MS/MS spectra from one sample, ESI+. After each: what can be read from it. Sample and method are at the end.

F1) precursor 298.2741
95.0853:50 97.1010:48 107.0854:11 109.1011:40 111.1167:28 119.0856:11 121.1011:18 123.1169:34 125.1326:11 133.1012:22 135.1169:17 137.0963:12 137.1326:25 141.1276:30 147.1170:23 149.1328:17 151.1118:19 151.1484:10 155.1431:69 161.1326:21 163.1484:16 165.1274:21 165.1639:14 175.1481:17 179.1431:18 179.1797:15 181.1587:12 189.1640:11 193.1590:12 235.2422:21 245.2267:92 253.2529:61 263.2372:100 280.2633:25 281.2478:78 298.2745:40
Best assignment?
Composition C18H36NO2+; not identified further. Likely class: Fatty Acyls. RT = 404 s.
Ranked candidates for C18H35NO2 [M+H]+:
CCCCCCCCCC(=O)CCCCCCCC(N)=O (in silico) (0.13)
10-oxooctadecanamide, CCCCCCCCC(=O)CCCCCCCCC(N)=O (0.03)
something else (0.84)
Peak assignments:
m/z 298.2745 C18H36NO2+ (precursor)
m/z 281.2478 C18H33O2+ (loss of NH3)
m/z 280.2633 C18H34NO+ (loss of H2O)
m/z 263.2372 C18H31O+ (loss of H2O + NH3)
m/z 253.2529 C17H33O+ (loss of CH3NO)
m/z 245.2267 C18H29+ (loss of 2 H2O + NH3)
m/z 235.2422 C17H31+ (loss of CH5NO2)
m/z 181.1587 C12H21O+
m/z 179.1797 C13H23+
m/z 165.1639 C12H21+
m/z 163.1484 C12H19+
m/z 161.1326 C12H17+
m/z 155.1431 C10H19O+
m/z 151.1484 C11H19+
m/z 151.1118 C10H15O+
m/z 149.1328 C11H17+
m/z 147.1170 C11H15+
m/z 141.1276 C9H17O+
m/z 137.1326 C10H17+
m/z 137.0963 C9H13O+
m/z 135.1169 C10H15+
m/z 133.1012 C10H13+
m/z 125.1326 C9H17+
m/z 123.1169 C9H15+
m/z 121.1011 C9H13+
m/z 119.0856 C9H11+
m/z 111.1167 C8H15+
m/z 109.1011 C8H13+
m/z 107.0854 C8H11+
m/z 97.1010 C7H13+
m/z 95.0853 C7H11+

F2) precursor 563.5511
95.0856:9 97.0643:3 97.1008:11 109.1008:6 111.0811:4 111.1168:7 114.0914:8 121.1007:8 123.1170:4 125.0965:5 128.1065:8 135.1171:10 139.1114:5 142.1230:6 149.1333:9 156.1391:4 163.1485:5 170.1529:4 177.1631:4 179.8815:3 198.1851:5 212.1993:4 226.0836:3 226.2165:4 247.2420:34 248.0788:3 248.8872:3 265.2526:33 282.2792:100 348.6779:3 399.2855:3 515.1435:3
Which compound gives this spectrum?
Composition C36H71N2O2+; not identified further. Likely class: Fatty Acyls. RT = 581 s.
Peak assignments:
m/z 282.2792 C18H36NO+
m/z 265.2526 C18H33O+
m/z 247.2420 C18H31+
m/z 198.1851 C12H24NO+
m/z 177.1631 C13H21+
m/z 163.1485 C12H19+
m/z 149.1333 C11H17+
m/z 142.1230 C8H16NO+
m/z 139.1114 C9H15O+
m/z 135.1171 C10H15+
m/z 128.1065 C7H14NO+
m/z 125.0965 C8H13O+
m/z 123.1170 C9H15+
m/z 121.1007 C9H13+
m/z 114.0914 C6H12NO+
m/z 111.1168 C8H15+
m/z 109.1008 C8H13+
m/z 97.1008 C7H13+
m/z 95.0856 C7H11+

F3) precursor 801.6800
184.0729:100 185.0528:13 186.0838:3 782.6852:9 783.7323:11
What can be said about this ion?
[M+H]+ of SM 41:1;O2, C46H93N2O6P (rule-based lipid annotation). Only the total of carbons and double bonds is known. RT = 1384 s.
Peak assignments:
m/z 184.0729 C5H15NO4P+

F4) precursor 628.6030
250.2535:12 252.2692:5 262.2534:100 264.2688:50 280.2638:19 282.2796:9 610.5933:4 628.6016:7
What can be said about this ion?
Composition C42H78NO2+; not identified further. RT = 1424 s.
Peak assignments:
m/z 628.6016 C42H78NO2+ (precursor)
m/z 610.5933 C42H76NO+ (loss of H2O)
m/z 282.2796 C18H36NO+
m/z 280.2638 C18H34NO+
m/z 264.2688 C18H34N+
m/z 262.2534 C18H32N+
m/z 252.2692 C17H34N+
m/z 250.2535 C17H32N+

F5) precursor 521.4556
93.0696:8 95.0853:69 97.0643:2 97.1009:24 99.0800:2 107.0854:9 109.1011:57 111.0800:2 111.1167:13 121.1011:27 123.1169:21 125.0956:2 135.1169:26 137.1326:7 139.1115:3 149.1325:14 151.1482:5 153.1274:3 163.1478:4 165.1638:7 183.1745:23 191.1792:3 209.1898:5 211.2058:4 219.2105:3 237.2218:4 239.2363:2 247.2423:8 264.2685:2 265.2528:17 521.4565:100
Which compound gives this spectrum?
C33H61O4+; most likely C33H62O5 as [M+H-H2O]+. No structure assigned. RT = 1636 s.
Peak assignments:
m/z 521.4565 C33H61O4+ (precursor)
m/z 265.2528 C18H33O+
m/z 247.2423 C18H31+
m/z 237.2218 C16H29O+
m/z 211.2058 C14H27O+
m/z 209.1898 C14H25O+
m/z 183.1745 C12H23O+
m/z 165.1638 C12H21+
m/z 163.1478 C12H19+
m/z 153.1274 C10H17O+
m/z 151.1482 C11H19+
m/z 149.1325 C11H17+
m/z 137.1326 C10H17+
m/z 135.1169 C10H15+
m/z 123.1169 C9H15+
m/z 121.1011 C9H13+
m/z 111.1167 C8H15+
m/z 109.1011 C8H13+
m/z 107.0854 C8H11+
m/z 97.1009 C7H13+
m/z 95.0853 C7H11+
m/z 93.0696 C7H9+

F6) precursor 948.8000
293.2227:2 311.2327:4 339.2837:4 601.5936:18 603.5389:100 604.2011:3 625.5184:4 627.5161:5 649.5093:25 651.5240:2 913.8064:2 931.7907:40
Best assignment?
Composition C61H106NO6+; not identified further. Likely class: Glycerolipids. RT = 1648 s.
Peak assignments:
m/z 649.5093 C42H67NO4+•
m/z 625.5184 C41H69O4+
m/z 603.5389 C42H69NO+•
m/z 601.5936 C41H77O2+

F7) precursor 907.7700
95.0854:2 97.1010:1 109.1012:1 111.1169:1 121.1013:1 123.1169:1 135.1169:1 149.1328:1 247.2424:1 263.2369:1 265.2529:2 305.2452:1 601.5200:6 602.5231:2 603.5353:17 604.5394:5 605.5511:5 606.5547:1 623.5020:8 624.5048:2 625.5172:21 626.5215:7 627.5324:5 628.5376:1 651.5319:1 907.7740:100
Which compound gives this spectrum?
C57H104NaO6+; most likely C57H104O6 as [M+Na]+. No structure assigned. RT = 1700 s.
Peak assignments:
m/z 907.7740 C57H104NaO6+ (precursor)
m/z 651.5319 C41H72NaO4+
m/z 623.5020 C39H68NaO4+
m/z 605.5511 C39H73O4+
m/z 601.5200 C39H69O4+
m/z 265.2529 C18H33O+
m/z 135.1169 C10H15+
m/z 121.1013 C9H13+
m/z 109.1012 C8H13+
m/z 95.0854 C7H11+

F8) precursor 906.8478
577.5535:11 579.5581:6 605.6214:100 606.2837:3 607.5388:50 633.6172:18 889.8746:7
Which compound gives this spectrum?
C57H112NO6+; most likely C57H108O6 as [M+NH4]+. No structure assigned. Likely class: Glycerolipids. RT = 1771 s.
Peak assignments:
m/z 633.6172 C42H81O3+
m/z 605.6214 C41H81O2+
m/z 577.5535 C38H73O3+

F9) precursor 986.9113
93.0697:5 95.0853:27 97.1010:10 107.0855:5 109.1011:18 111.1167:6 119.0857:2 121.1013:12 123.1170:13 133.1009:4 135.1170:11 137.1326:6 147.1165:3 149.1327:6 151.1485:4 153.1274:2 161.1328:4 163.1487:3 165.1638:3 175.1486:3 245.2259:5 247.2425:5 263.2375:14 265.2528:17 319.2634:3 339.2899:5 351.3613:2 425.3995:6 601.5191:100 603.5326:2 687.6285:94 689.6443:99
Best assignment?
triacylglycerol; TG 60:3; C63H116O6; [M+NH4]+. RT = 1829 s.
Peak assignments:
m/z 689.6443 C45H85O4+
m/z 687.6285 C45H83O4+
m/z 601.5191 C39H69O4+
m/z 425.3995 C27H53O3+
m/z 339.2899 C21H39O3+
m/z 265.2528 C18H33O+
m/z 263.2375 C18H31O+
m/z 247.2425 C18H31+
m/z 245.2259 C18H29+
m/z 149.1327 C11H17+
m/z 137.1326 C10H17+
m/z 135.1170 C10H15+
m/z 123.1170 C9H15+
m/z 121.1013 C9H13+
m/z 111.1167 C8H15+
m/z 109.1011 C8H13+
m/z 107.0855 C8H11+
m/z 97.1010 C7H13+
m/z 95.0853 C7H11+
m/z 93.0697 C7H9+

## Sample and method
Instrument: LTQ Velos ETD
Method: LC-MS/MS lipidomics positive mode
Run type: pooled QC
Title: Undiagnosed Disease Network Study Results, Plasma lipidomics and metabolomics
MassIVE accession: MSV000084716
